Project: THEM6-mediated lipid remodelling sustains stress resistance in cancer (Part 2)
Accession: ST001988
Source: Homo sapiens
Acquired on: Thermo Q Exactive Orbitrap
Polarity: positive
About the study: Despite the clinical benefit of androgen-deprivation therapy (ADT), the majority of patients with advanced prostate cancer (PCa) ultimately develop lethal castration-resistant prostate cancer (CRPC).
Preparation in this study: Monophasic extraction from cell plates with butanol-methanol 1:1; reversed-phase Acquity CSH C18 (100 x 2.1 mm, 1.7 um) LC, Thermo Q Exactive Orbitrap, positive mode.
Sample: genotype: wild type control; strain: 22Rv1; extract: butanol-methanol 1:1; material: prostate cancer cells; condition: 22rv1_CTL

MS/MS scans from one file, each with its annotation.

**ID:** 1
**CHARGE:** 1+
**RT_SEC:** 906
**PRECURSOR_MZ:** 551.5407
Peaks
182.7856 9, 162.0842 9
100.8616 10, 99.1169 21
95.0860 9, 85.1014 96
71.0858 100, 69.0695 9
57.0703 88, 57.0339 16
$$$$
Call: The ion is best explained as C36H71O3+.

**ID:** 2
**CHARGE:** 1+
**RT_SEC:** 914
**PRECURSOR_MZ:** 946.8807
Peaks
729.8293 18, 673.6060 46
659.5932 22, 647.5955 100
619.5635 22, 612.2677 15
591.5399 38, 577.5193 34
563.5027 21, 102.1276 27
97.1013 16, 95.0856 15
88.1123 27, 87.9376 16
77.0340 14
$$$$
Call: Ion formula C60H116NO6+; adduct and structure open.

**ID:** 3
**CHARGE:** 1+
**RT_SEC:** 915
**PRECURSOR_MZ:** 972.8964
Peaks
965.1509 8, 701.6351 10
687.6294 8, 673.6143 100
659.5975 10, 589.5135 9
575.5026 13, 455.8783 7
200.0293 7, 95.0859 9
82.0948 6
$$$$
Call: C62H118NO6+; most likely C62H114O6 as [M+NH4]+. No structure assigned.

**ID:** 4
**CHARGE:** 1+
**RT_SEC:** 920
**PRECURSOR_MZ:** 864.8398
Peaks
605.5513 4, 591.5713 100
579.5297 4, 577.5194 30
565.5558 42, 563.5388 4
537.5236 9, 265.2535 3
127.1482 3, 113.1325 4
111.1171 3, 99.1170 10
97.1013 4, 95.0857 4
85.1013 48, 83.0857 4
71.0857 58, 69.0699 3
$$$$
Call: C55H110NO5+; most likely C55H106O5 as [M+NH4]+. No structure assigned. Class: Glycerolipids.

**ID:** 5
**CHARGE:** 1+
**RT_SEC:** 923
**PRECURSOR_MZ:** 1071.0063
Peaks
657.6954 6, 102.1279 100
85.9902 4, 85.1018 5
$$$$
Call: Ion formula C69H132NO6+; adduct and structure open.
